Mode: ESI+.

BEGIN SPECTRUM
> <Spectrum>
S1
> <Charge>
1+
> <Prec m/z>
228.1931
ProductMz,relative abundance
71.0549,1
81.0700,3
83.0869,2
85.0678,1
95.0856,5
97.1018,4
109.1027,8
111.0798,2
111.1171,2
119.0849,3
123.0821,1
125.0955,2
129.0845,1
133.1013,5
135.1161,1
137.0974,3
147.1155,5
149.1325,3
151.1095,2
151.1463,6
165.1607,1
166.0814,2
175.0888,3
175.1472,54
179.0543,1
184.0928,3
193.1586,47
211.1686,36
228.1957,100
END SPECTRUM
Composition C13H26NO2+; not identified further. Class: Fatty Acyls. (p = 1.00). RT 1045 s.
Fragment ions: 81.0700 = C6H9+ | 95.0856 = C7H11+ | 97.1018 = C7H13+ | 119.0849 = C9H11+ | 133.1013 = C10H13+ (loss of C3H13NO2) | 147.1155 = C11H15+ (loss of C2H11NO2) | 149.1325 = C11H17+ (loss of C2H9NO2) | 175.1472 = C13H19+ (loss of 2 H2O + NH3) | 193.1586 = C13H21O+ (loss of H2O + NH3) | 211.1686 = C13H23O2+ (loss of NH3) | 228.1957 = C13H26NO2+ (precursor)

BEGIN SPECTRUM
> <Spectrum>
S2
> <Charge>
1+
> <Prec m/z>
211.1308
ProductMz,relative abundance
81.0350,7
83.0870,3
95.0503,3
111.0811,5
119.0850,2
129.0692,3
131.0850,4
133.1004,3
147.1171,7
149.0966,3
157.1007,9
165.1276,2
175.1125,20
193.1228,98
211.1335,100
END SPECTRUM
Composition C12H19O3+; not identified further. (p = 1.00). RT 1046 s.
Fragment ions: 111.0811 = C7H11O+ | 147.1171 = C11H15+ (loss of CH2O2 + H2O) | 157.1007 = C12H13+ (loss of 3 H2O) | 175.1125 = C12H15O+ (loss of 2 H2O) | 193.1228 = C12H17O2+ (loss of H2O) | 211.1335 = C12H19O3+ (precursor)

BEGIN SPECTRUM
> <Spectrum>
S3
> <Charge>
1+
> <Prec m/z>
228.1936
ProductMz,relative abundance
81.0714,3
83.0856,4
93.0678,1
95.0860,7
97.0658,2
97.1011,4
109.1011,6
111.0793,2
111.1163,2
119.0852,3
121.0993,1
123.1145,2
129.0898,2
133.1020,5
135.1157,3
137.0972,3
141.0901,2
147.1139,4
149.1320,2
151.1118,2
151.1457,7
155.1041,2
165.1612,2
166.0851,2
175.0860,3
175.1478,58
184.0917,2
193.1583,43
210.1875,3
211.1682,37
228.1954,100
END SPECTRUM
Composition C13H26NO2+; not identified further. (p = 1.00). RT 1046 s.
Fragment ions: 83.0856 = C6H11+ | 95.0860 = C7H11+ | 97.1011 = C7H13+ | 109.1011 = C8H13+ | 111.0793 = C7H11O+ | 119.0852 = C9H11+ | 133.1020 = C10H13+ (loss of C3H13NO2) | 135.1157 = C10H15+ (loss of C3H11NO2) | 151.1118 = C10H15O+ (loss of C3H11NO) | 175.1478 = C13H19+ (loss of 2 H2O + NH3) | 193.1583 = C13H21O+ (loss of H2O + NH3) | 211.1682 = C13H23O2+ (loss of NH3) | 228.1954 = C13H26NO2+ (precursor)

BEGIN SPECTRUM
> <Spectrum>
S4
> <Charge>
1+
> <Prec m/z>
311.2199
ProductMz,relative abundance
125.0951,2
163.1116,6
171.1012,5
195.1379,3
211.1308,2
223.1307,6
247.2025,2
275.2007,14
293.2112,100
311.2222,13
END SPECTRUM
Composition C18H31O4+; not identified further. (p = 0.98). RT 1046 s.
Fragment ions: 163.1116 = C11H15O+ | 171.1012 = C9H15O3+ | 275.2007 = C18H27O2+ (loss of 2 H2O) | 293.2112 = C18H29O3+ (loss of H2O) | 311.2222 = C18H31O4+ (precursor)

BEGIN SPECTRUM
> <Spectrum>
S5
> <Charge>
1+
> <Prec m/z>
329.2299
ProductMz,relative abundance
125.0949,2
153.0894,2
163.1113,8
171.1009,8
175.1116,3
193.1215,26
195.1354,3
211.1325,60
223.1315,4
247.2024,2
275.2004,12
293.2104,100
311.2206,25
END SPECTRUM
Ion C18H33O5+, likely [M+H]+ of C18H32O5; structure open. (p = 0.81). RT 1047 s.
Fragment ions: 163.1113 = C11H15O+ | 171.1009 = C9H15O3+ | 211.1325 = C12H19O3+ | 275.2004 = C18H27O2+ (loss of 3 H2O) | 293.2104 = C18H29O3+ (loss of 2 H2O) | 311.2206 = C18H31O4+ (loss of H2O)

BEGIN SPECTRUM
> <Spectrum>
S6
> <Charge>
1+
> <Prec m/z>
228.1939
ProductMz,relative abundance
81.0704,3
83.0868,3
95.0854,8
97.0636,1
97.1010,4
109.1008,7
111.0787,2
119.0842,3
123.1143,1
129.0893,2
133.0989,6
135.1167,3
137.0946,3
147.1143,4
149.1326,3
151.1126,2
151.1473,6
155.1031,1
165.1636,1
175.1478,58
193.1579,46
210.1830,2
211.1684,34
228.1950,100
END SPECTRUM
Composition C13H26NO2+; not identified further. (p = 1.00). RT 1048 s.
Fragment ions: 81.0704 = C6H9+ | 95.0854 = C7H11+ | 97.1010 = C7H13+ | 109.1008 = C8H13+ | 135.1167 = C10H15+ (loss of C3H11NO2) | 149.1326 = C11H17+ (loss of C2H9NO2) | 151.1473 = C11H19+ (loss of C2H7NO2) | 175.1478 = C13H19+ (loss of 2 H2O + NH3) | 193.1579 = C13H21O+ (loss of H2O + NH3) | 211.1684 = C13H23O2+ (loss of NH3) | 228.1950 = C13H26NO2+ (precursor)

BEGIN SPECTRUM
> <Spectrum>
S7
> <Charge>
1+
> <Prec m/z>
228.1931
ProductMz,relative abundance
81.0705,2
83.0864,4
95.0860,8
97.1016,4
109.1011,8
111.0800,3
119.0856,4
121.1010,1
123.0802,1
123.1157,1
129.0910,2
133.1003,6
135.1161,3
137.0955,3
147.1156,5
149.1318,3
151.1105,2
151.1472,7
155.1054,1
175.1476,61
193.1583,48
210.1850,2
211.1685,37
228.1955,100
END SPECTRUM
Composition C13H26NO2+; not identified further. (p = 1.00). RT 1051 s.
Fragment ions: 81.0705 = C6H9+ | 83.0864 = C6H11+ | 95.0860 = C7H11+ | 97.1016 = C7H13+ | 109.1011 = C8H13+ | 111.0800 = C7H11O+ | 119.0856 = C9H11+ | 133.1003 = C10H13+ (loss of C3H13NO2) | 135.1161 = C10H15+ (loss of C3H11NO2) | 147.1156 = C11H15+ (loss of C2H11NO2) | 149.1318 = C11H17+ (loss of C2H9NO2) | 151.1472 = C11H19+ (loss of C2H7NO2) | 175.1476 = C13H19+ (loss of 2 H2O + NH3) | 193.1583 = C13H21O+ (loss of H2O + NH3) | 211.1685 = C13H23O2+ (loss of NH3) | 228.1955 = C13H26NO2+ (precursor)

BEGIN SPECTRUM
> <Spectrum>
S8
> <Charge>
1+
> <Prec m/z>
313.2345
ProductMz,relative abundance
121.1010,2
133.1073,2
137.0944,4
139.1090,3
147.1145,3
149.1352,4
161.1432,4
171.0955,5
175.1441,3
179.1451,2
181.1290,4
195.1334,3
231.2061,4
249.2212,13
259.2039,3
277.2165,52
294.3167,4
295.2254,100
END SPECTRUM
Composition C18H33O4+; not identified further. This ion alone may not settle the call. (p = 0.97). RT 1093 s.
Fragment ions: 249.2212 = C17H29O+ (loss of CH2O2 + H2O) | 277.2165 = C18H29O2+ (loss of 2 H2O) | 295.2254 = C18H31O3+ (loss of H2O)

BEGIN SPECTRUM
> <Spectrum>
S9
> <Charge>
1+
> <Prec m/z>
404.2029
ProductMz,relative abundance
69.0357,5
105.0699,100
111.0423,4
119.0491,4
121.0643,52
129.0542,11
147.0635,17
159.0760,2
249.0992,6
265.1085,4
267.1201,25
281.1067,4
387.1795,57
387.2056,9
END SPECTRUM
Ion C22H30NO6+, likely [M+NH4]+ of C22H26O6; structure open. (p = 0.99). RT 1093 s.
Fragment ions: 105.0699 = C8H9+ | 121.0643 = C8H9O+ | 129.0542 = C6H9O3+ | 387.1795 = C22H27O6+ (loss of NH3)
Possible structures for C22H26O6 [M+NH4]+ (probability): Cc1ccc(C2OC3COC(c4ccc(C)cc4)OC3C(C(O)CO)O2)cc1 (47%) | Cc1cccc(C2OC3COC(c4cccc(C)c4)OC3C(C(O)CO)O2)c1 (6%) | Cc1ccccc1C1OC2COC(c3ccccc3C)OC2C(C(O)CO)O1 (5%) | Cc1ccc(C2OCC(C3OC(c4ccc(C)cc4)OC3C(O)CO)O2)cc1 (4%) | not listed (38%)

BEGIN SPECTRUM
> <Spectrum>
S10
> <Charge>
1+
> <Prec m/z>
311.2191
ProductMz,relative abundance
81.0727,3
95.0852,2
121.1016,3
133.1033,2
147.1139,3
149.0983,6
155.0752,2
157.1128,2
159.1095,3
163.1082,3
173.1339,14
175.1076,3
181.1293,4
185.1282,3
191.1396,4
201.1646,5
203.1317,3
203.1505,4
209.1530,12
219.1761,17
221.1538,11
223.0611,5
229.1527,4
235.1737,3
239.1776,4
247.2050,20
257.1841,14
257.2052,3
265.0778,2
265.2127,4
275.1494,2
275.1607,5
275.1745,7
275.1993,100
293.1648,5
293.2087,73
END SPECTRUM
Ion C18H31O4+, likely [M+H]+ of C18H30O4; structure open. (p = 0.93). RT 1107 s.
Fragment ions: 201.1646 = C15H21+ | 209.1530 = C13H21O2+ | 221.1538 = C14H21O2+ (loss of C4H10O2) | 247.2050 = C17H27O+ (loss of CH2O2 + H2O) | 275.1993 = C18H27O2+ (loss of 2 H2O) | 293.2087 = C18H29O3+ (loss of H2O)

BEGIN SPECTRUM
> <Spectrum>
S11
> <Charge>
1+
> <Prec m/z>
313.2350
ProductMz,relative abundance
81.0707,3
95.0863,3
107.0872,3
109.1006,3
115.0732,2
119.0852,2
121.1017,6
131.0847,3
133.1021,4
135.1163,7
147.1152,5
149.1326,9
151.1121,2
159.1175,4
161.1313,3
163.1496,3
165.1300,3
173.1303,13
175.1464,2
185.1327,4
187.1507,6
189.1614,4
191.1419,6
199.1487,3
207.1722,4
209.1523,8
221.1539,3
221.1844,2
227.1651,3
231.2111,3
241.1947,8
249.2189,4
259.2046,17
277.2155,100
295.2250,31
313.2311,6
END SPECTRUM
Composition C18H33O4+; not identified further. (p = 1.00). RT 1114 s.
Fragment ions: 121.1017 = C9H13+ | 135.1163 = C10H15+ | 149.1326 = C11H17+ | 159.1175 = C12H15+ | 209.1523 = C13H21O2+ | 241.1947 = C18H25+ (loss of H8O4) | 259.2046 = C18H27O+ (loss of 3 H2O) | 277.2155 = C18H29O2+ (loss of 2 H2O) | 295.2250 = C18H31O3+ (loss of H2O)

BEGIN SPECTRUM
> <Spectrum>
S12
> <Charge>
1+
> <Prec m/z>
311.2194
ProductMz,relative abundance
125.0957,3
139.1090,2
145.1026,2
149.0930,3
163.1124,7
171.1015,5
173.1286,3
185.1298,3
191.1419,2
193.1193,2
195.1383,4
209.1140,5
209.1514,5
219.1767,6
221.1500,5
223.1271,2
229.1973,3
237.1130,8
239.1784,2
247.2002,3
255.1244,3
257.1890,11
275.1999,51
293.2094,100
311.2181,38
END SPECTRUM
Composition C18H31O4+; not identified further. (p = 1.00). RT 1121 s.
Fragment ions: 163.1124 = C11H15O+ | 171.1015 = C9H15O3+ | 257.1890 = C18H25O+ (loss of 3 H2O) | 275.1999 = C18H27O2+ (loss of 2 H2O) | 293.2094 = C18H29O3+ (loss of H2O) | 311.2181 = C18H31O4+ (precursor)

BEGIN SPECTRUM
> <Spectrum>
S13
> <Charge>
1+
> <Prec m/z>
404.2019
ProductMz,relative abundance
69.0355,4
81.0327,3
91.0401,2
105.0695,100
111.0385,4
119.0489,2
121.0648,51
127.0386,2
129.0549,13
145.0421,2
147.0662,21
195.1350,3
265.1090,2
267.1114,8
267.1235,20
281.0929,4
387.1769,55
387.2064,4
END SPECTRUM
Ion C22H30NO6+, likely [M+NH4]+ of C22H26O6; structure open. (p = 0.97). RT 1126 s.
Fragment ions: 105.0695 = C8H9+ | 121.0648 = C8H9O+ | 129.0549 = C6H9O3+ | 267.1235 = C14H19O5+ | 387.1769 = C22H27O6+ (loss of NH3)
Possible structures for C22H26O6 [M+NH4]+ (probability): Cc1ccc(C2OC3COC(c4ccc(C)cc4)OC3C(C(O)CO)O2)cc1 (47%) | Cc1cccc(C2OC3COC(c4cccc(C)c4)OC3C(C(O)CO)O2)c1 (6%) | Cc1ccccc1C1OC2COC(c3ccccc3C)OC2C(C(O)CO)O1 (5%) | Cc1ccc(C2OCC(C3OC(c4ccc(C)cc4)OC3C(O)CO)O2)cc1 (4%) | not listed (38%)

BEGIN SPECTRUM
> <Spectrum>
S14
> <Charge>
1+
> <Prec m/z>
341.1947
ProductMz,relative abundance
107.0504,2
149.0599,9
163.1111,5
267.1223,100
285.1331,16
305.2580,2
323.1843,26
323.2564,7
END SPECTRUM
Ion C18H29O6+, likely [M+H]+ of C18H28O6; structure open. (p = 0.95). RT 1139 s.
Fragment ions: 149.0599 = C9H9O2+ | 163.1111 = C11H15O+ | 267.1223 = C14H19O5+ (loss of C4H10O) | 285.1331 = C14H21O6+ (loss of C4H8) | 323.1843 = C18H27O5+ (loss of H2O)
Possible structures for C18H28O6 [M+H]+ (probability): CC(C)(C)c1cc(CCC(=O)OCC(CO)(CO)CO)ccc1O (in silico) (21%) | not listed (79%)

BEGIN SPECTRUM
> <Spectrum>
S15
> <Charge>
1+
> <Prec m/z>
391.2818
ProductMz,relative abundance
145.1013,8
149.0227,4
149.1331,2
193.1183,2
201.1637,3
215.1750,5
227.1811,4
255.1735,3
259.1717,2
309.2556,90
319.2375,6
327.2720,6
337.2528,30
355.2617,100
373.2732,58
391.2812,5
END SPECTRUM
12-Ketolithocholic acid, C24H38O4, [M+H]+, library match (level 2). SMILES CC(CCC(=O)O)C1CCC2C3CCC4CC(O)CCC4(C)C3CC(=O)C12C. RT 1142 s.
Fragment ions: 145.1013 = C11H13+ | 149.0227 = C8H5O3+ | 149.1331 = C11H17+ | 201.1637 = C15H21+ | 309.2556 = C23H33+ (loss of CH6O4) | 337.2528 = C24H33O+ (loss of 3 H2O) | 355.2617 = C24H35O2+ (loss of 2 H2O) | 373.2732 = C24H37O3+ (loss of H2O) | 391.2812 = C24H39O4+ (precursor)

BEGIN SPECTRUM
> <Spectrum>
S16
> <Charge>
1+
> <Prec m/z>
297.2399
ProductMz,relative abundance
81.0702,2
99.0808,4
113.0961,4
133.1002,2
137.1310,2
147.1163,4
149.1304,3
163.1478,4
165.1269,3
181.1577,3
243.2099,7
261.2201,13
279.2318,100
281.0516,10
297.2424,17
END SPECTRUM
Composition C18H33O3+; not identified further. (p = 1.00). RT 1149 s.
Fragment ions: 113.0961 = C7H13O+ | 147.1163 = C11H15+ | 163.1478 = C12H19+ | 243.2099 = C18H27+ (loss of 3 H2O) | 261.2201 = C18H29O+ (loss of 2 H2O) | 279.2318 = C18H31O2+ (loss of H2O) | 297.2424 = C18H33O3+ (precursor)

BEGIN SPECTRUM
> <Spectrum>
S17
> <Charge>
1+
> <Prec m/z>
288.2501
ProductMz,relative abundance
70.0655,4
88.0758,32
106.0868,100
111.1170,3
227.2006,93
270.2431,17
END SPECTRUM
Lauryl diethanolamide, CCCCCCCCCCCC(=O)N(CCO)CCO or a close isomer (C16H33NO3, [M+H]+). (p = 0.98). RT 1157 s.
Fragment ions: 88.0758 = C4H10NO+ | 106.0868 = C4H12NO2+ | 227.2006 = C14H27O2+ (loss of C2H7NO) | 270.2431 = C16H32NO2+ (loss of H2O)
Possible structures for C16H33NO3 [M+H]+ (probability): Lauryl diethanolamide, CCCCCCCCCCCC(=O)N(CCO)CCO (16%) | not listed (84%)

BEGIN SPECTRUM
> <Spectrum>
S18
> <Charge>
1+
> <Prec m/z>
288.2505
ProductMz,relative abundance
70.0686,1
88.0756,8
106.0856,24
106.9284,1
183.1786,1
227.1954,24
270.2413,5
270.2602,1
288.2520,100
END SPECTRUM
[M+H]+, C16H33NO3, CCCCCCCCCCCC(=O)N(CCO)CCO, Lauryl diethanolamide [level 2] Chain, branch and double-bond positions are not determined. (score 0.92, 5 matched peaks). RT 1158 s.
Fragment ions: 88.0756 = C4H10NO+ | 106.0856 = C4H12NO2+ | 270.2413 = C16H32NO2+ (loss of H2O) | 288.2520 = C16H34NO3+ (precursor)

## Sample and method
Organism or sample type: Aspergillus sydowii
MS platform: TripleTOF 5600
Study design: Aspergillus sydowii was grown at optimal (1 M) and saturated (5.13 M) NaCl to study the metabolome under hypersaline stress. Culture supernatants were compared with their matching salt media controls without the fungus.
Material: culture supernatant
Method: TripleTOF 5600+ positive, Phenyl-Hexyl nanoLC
Time: 4 days
Strain: EXF-12860
Treatment: 5.13 M NaCl
Study: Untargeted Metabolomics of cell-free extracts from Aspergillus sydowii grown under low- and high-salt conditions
Tags: untargeted metabolomics, exometabolome, aspergillus
